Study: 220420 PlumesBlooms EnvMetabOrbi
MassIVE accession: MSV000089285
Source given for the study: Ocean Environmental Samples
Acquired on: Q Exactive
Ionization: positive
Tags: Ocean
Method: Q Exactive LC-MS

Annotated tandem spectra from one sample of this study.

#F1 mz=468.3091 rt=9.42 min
86.0966 (12, C5H12N+), 95.0492 (17, C6H7O+), 95.0858 (3), 96.0570 (3), 97.0648 (3), 102.0550 (5, C4H8NO2+), 104.1070 (12, C5H14NO+), 107.0856 (3), 109.0649 (3), 109.1012 (3), 121.1010 (3), 125.0000 (5, C2H6O4P+), 133.1011 (3), 138.0677 (6), 151.0756 (3), 153.0910 (3), 159.0808 (3), 161.0964 (3), 169.1226 (4), 173.0965 (3), 184.0735 (100, C5H15NO4P+), 191.0614 (5), 195.1017 (3), 219.0572 (9), 239.1432 (3), 249.1295 (3), 257.1096 (3), 264.9722 (13), 267.1385 (3), 285.1063 (3), 305.1761 (3), 373.2021 (3), 386.1291 (3), 401.1978 (3), 419.2112 (3), 468.3099 (4, C22H47NO7P+ precursor)
Interpretation: LPC 14:0, C22H46NO7P, [M+H]+; lysophosphatidylcholine by its class-specific fragments.

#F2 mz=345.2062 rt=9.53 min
81.0701 (3), 105.0699 (10, C8H9+), 107.0856 (3), 109.0648 (3), 119.0856 (4, C9H11+), 121.1012 (7, C9H13+), 123.0805 (5, C8H11O+), 133.0648 (7, C9H9O+), 133.1014 (5, C10H13+), 135.0805 (3), 137.0600 (3), 137.0962 (9, C9H13O+), 147.0805 (4, C10H11O+), 157.1015 (3), 161.0962 (6, C11H13O+), 165.0912 (96, C10H13O2+), 179.1070 (3), 183.1167 (3), 185.0963 (3), 187.1117 (3), 197.0961 (4, C14H13O+), 211.1122 (6, C15H15O+), 213.0912 (4, C14H13O2+), 215.1069 (5, C14H15O2+), 229.1223 (6, C15H17O2+), 239.1070 (5), 253.1591 (6, C18H21O+ loss of C3H8O3), 257.1174 (9, C16H17O3+ loss of C5H12O), 271.1330 (3), 285.1493 (3), 285.1851 (3), 295.1697 (6, C20H23O2+ loss of CH6O2), 309.1851 (5, C21H25O2+ loss of 2 H2O), 313.1803 (7, C20H25O3+ loss of CH4O), 327.1958 (6, C21H27O3+ loss of H2O), 345.2063 (100, C21H29O4+ precursor)
Interpretation: The ion is C21H29O4+.

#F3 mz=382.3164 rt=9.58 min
81.0700 (7, C6H9+), 93.0700 (9, C7H9+), 95.0857 (10, C7H11+), 97.1012 (9, C7H13+), 107.0855 (7, C8H11+), 109.1013 (7, C8H13+), 115.1119 (52, C7H15O+), 117.0910 (38, C6H13O2+), 119.0856 (8, C9H11+), 121.1011 (8, C9H13+), 133.1015 (7, C10H13+), 145.1012 (7, C11H13+), 173.1538 (100, C10H21O2+), 175.1335 (7, C9H19O3+), 217.1230 (7), 227.1431 (9), 245.1542 (7), 255.1389 (11), 259.1696 (11), 266.2846 (18, C18H36N+), 269.1535 (7), 273.1484 (11), 284.2947 (19, C18H38NO+ loss of CH6O5), 287.1642 (17), 301.1425 (9), 305.1747 (14), 315.1584 (11), 315.1952 (7), 319.1902 (9), 326.1223 (12), 333.1696 (29), 333.2068 (7), 347.1850 (11), 347.2224 (9), 365.1961 (16), 365.2899 (32, C19H41O6+ loss of NH3)
Interpretation: C19H44NO6+; most likely C19H40O6 as [M+NH4]+. No structure assigned.

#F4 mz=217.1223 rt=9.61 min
79.0545 (4, C6H7+), 91.0543 (4, C7H7+), 97.0285 (27, C5H5O2+), 99.0443 (2, C5H7O2+), 105.0700 (7, C8H9+), 107.0855 (3, C8H11+), 110.0365 (2), 111.0441 (3, C6H7O2+), 117.0700 (2, C9H9+), 119.0856 (2, C9H11+ loss of C5H6O2), 123.0441 (9, C7H7O2+ loss of C7H10), 125.0598 (4, C7H9O2+ loss of C7H8), 129.0699 (3, C10H9+ loss of C4H8O2), 131.0857 (1, C10H11+ loss of C4H6O2), 133.1012 (12, C10H13+ loss of C4H4O2), 143.0856 (3, C11H11+ loss of C3H6O2), 145.1019 (2, C11H13+ loss of C3H4O2), 147.0441 (3, C9H7O2+ loss of C5H10), 147.0802 (2, C10H11O+ loss of C4H6O), 147.1169 (3, C11H15+ loss of C3H2O2), 157.1014 (2, C12H13+ loss of C2H4O2), 161.0597 (2, C10H9O2+ loss of C4H8), 161.0963 (2, C11H13O+ loss of C3H4O), 171.1173 (2, C13H15+ loss of CH2O2), 173.0599 (5, C11H9O2+ loss of C3H8), 173.0830 (2), 174.0676 (8, C11H10O2+•), 175.0755 (5, C11H11O2+ loss of C3H6), 175.1119 (2, C12H15O+ loss of C2H2O), 187.0753 (5, C12H11O2+ loss of C2H6), 188.0835 (4, C12H12O2+•), 189.0910 (2, C12H13O2+ loss of C2H4), 189.1276 (3, C13H17O+ loss of CO), 199.1121 (2, C14H15O+ loss of H2O), 202.0989 (2), 217.1226 (100, C14H17O2+ precursor)
Interpretation: The ion is C14H17O2+.

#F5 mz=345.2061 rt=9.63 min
81.0700 (14, C6H9+), 91.0542 (13, C7H7+), 93.0701 (17, C7H9+), 95.0855 (13, C7H11+), 105.0700 (16, C8H9+), 107.0859 (15, C8H11+), 109.0650 (14, C7H9O+), 109.1013 (13, C8H13+), 119.0856 (18, C9H11+), 121.0647 (16, C8H9O+), 121.1011 (15, C9H13+), 135.0805 (12, C9H11O+), 145.1014 (16, C11H13+), 147.0806 (19, C10H11O+), 149.0964 (13, C10H13O+), 157.1013 (54, C12H13+), 159.1171 (12, C12H15+), 161.0965 (16, C11H13O+), 165.0918 (24, C10H13O2+), 173.0960 (12, C12H13O+), 175.0761 (13, C11H11O2+), 175.1119 (100, C12H15O+), 187.1118 (12, C13H15O+), 211.1116 (17, C15H15O+), 225.1285 (17, C16H17O+), 253.1224 (15), 259.1696 (42, C17H23O2+ loss of C4H6O2), 271.1331 (13, C17H19O3+ loss of C4H10O), 285.1490 (22, C18H21O3+ loss of C3H8O), 285.1846 (16, C19H25O2+ loss of C2H4O2), 295.1695 (14, C20H23O2+ loss of CH6O2), 313.1430 (18), 313.1796 (26, C20H25O3+ loss of CH4O), 327.1585 (14), 327.1957 (26, C21H27O3+ loss of H2O), 345.2063 (68, C21H29O4+ precursor)
Interpretation: The ion is C21H29O4+.

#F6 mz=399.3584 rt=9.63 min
88.0758 (2), 116.0707 (4), 130.0864 (68, C6H12NO2+), 228.1961 (100, C13H26NO2+), 325.3215 (4, C20H41N2O+ loss of C3H6O2), 399.3585 (42, C23H47N2O3+ precursor)
Interpretation: C23H47N2O3+; most likely C23H46N2O3 as [M+H]+. No structure assigned.

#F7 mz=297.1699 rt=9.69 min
101.0598 (68, C5H9O2+), 109.0649 (2), 109.1014 (2), 129.0547 (100, C6H9O3+), 137.0962 (14, C9H13O+), 161.0600 (2), 163.0755 (9, C10H11O2+), 205.1225 (50, C13H17O2+ loss of C3H8O3), 227.1067 (8, C15H15O2+ loss of CH10O3), 233.1175 (65, C14H17O3+ loss of C2H8O2), 237.1482 (11, C14H21O3+ loss of C2H4O2), 265.1438 (19, C15H21O4+ loss of CH4O)
Interpretation: C16H25O5+; most likely C16H24O5 as [M+H]+. No structure assigned.

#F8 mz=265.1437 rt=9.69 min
93.0700 (5, C7H9+), 95.0856 (5, C7H11+), 101.0598 (70, C5H9O2+), 105.0700 (5, C8H9+), 107.0493 (4, C7H7O+), 107.0860 (6, C8H11+), 109.0651 (7, C7H9O+), 111.0443 (6, C6H7O2+), 113.0599 (9, C6H9O2+), 119.0857 (5, C9H11+), 121.1013 (22, C9H13+), 123.0806 (6, C8H11O+), 129.0548 (69, C6H9O3+), 131.0856 (6, C10H11+), 135.0802 (7, C9H11O+), 145.1016 (8, C11H13+), 149.0599 (6, C9H9O2+), 159.1169 (6, C12H15+), 163.0757 (27, C10H11O2+), 163.1118 (6, C11H15O+), 169.1013 (4, C13H13+ loss of C2H8O4), 173.0965 (6, C12H13O+ loss of C3H8O3), 177.0913 (4, C11H13O2+ loss of C4H8O2), 187.1121 (12, C13H15O+ loss of C2H6O3), 187.1484 (5, C14H19+ loss of CH2O4), 191.1067 (15, C12H15O2+ loss of C3H6O2), 191.1432 (6, C13H19O+ loss of C2H2O3), 205.1226 (100, C13H17O2+ loss of C2H4O2), 205.1584 (7), 215.1075 (11, C14H15O2+ loss of CH6O2), 216.1466 (4), 219.1748 (5), 233.1176 (84, C14H17O3+ loss of CH4O), 233.1528 (20), 247.1688 (10), 265.1449 (15, C15H21O4+ precursor)
Interpretation: The ion is C15H21O4+.

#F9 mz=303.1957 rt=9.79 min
81.0700 (4, C6H9+), 85.1013 (2, C6H13+), 93.0699 (3, C7H9+), 95.0492 (5, C6H7O+), 95.0856 (9, C7H11+), 105.0698 (2, C8H9+), 107.0856 (4, C8H11+), 109.0649 (2, C7H9O+), 109.1013 (3, C8H13+), 119.0856 (3, C9H11+), 123.0805 (15, C8H11O+), 123.1167 (2, C9H15+), 133.0650 (2, C9H9O+), 133.1012 (6, C10H13+), 135.1169 (4, C10H15+), 145.1012 (2, C11H13+), 147.0805 (2, C10H11O+), 151.0755 (25, C9H11O2+), 157.1013 (2, C12H13+), 159.1169 (3, C12H15+), 161.0962 (8, C11H13O+), 165.0912 (2, C10H13O2+), 169.1010 (2, C13H13+), 175.1118 (2, C12H15O+), 179.1067 (8, C11H15O2+), 183.1166 (2, C14H15+), 189.1274 (9, C13H17O+), 197.1172 (3, C11H17O3+), 201.1273 (2, C14H17O+), 207.1380 (14, C13H19O2+ loss of C6H8O), 219.1016 (2, C13H15O3+ loss of C6H12), 229.1226 (5, C15H17O2+ loss of C4H10O), 247.1329 (2, C15H19O3+ loss of C4H8), 285.1849 (3, C19H25O2+ loss of H2O), 285.2427 (4), 303.1956 (100, C19H27O3+ precursor)
Interpretation: The ion is C19H27O3+.

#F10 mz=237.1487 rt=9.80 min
81.0702 (3, C6H9+), 93.0699 (3, C7H9+), 95.0493 (6, C6H7O+), 95.0856 (2, C7H11+), 105.0700 (2, C8H9+), 107.0855 (4, C8H11+), 109.0648 (7, C7H9O+), 109.1012 (1, C8H13+), 119.0855 (1, C9H11+), 121.0648 (1, C8H9O+), 121.1012 (3, C9H13+), 123.0804 (1, C8H11O+), 131.0858 (3, C10H11+), 135.0807 (7, C9H11O+), 135.1170 (6, C10H15+), 137.0962 (2, C9H13O+), 145.1014 (7, C11H13+ loss of C3H8O3), 149.0963 (1, C10H13O+ loss of C4H8O2), 149.1329 (1, C11H17+ loss of C3H4O3), 159.1171 (2, C12H15+ loss of C2H6O3), 161.1331 (1, C12H17+ loss of C2H4O3), 163.0756 (3, C10H11O2+ loss of C4H10O), 163.1119 (29, C11H15O+ loss of C3H6O2), 165.0910 (7, C10H13O2+ loss of C4H8O), 165.1269 (1, C11H17O+ loss of C3H4O2), 173.1327 (2, C13H17+ loss of CH2O2 + H2O), 175.1118 (2, C12H15O+ loss of C2H6O2), 177.0911 (2, C11H13O2+ loss of C3H8O), 177.1277 (5, C12H17O+ loss of C2H4O2), 179.1431 (2, C12H19O+ loss of C2H2O2), 181.1225 (13, C11H17O2+ loss of C3H4O), 191.1068 (11, C12H15O2+ loss of C2H6O), 205.1229 (3, C13H17O2+ loss of CH4O), 219.1382 (28, C14H19O2+ loss of H2O), 219.1732 (1), 237.1487 (100, C14H21O3+ precursor)
Interpretation: The ion is C14H21O3+.

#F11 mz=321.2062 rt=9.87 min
79.0545 (13, C6H7+), 81.0701 (7, C6H9+), 83.0857 (7, C6H11+), 85.1014 (7, C6H13+), 89.0598 (40), 93.0700 (11, C7H9+), 97.0285 (16, C5H5O2+), 97.1012 (25, C7H13+), 107.0856 (33, C8H11+), 109.1013 (15, C8H13+), 121.0648 (4, C8H9O+), 125.0962 (42, C8H13O+), 133.0859 (15), 135.0805 (24, C9H11O+), 137.0961 (7, C9H13O+), 149.0960 (7, C10H13O+), 153.0911 (15, C9H13O2+), 157.1222 (5, C9H17O2+), 163.0754 (100, C10H11O2+), 163.1118 (5, C11H15O+), 171.1017 (9, C9H15O3+), 175.1117 (11, C12H15O+), 177.1274 (5, C12H17O+), 185.1173 (6, C10H17O3+), 191.1065 (5, C12H15O2+), 191.1431 (24, C13H19O+), 195.1227 (10), 203.1277 (40, C10H19O4+), 219.1381 (62, C14H19O2+), 233.1535 (9, C15H21O2+ loss of C4H8O2), 243.1743 (5, C17H23O+ loss of C2H6O3), 261.1852 (12, C17H25O2+ loss of C2H4O2), 261.2315 (7), 289.1801 (83, C18H25O3+ loss of CH4O), 289.2280 (28), 321.2065 (83, C19H29O4+ precursor)
Interpretation: The ion is C19H29O4+.

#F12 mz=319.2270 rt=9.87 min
81.0700 (25, C6H9+), 93.0700 (33, C7H9+), 95.0491 (26, C6H7O+), 95.0856 (38, C7H11+), 97.0286 (34, C5H5O2+), 97.0647 (31, C6H9O+), 107.0856 (31, C8H11+), 109.1014 (28, C8H13+), 113.0599 (27, C6H9O2+), 119.0855 (62, C9H11+), 121.1012 (38, C9H13+), 133.1012 (37, C10H13+), 135.0805 (27, C9H11O+), 145.1012 (29, C11H13+), 157.1010 (34, C12H13+), 159.1165 (26, C12H15+), 161.0960 (49, C11H13O+), 171.1168 (28, C13H15+), 175.1114 (29, C12H15O+), 189.1269 (36, C13H17O+), 198.1360 (49), 199.1121 (39), 217.1227 (100, C14H17O2+), 227.1078 (25), 227.1435 (33), 241.1593 (31, C17H21O+ loss of C3H10O2), 245.1531 (35, C16H21O2+ loss of C4H10O), 259.1313 (28), 259.1697 (41, C17H23O2+ loss of C3H8O), 261.1852 (88, C17H25O2+ loss of C3H6O), 269.1534 (35), 287.1280 (29), 287.1644 (93), 301.1800 (42), 301.2161 (34, C20H29O2+ loss of H2O), 319.2271 (49, C20H31O3+ precursor)
Interpretation: The ion is C20H31O3+.
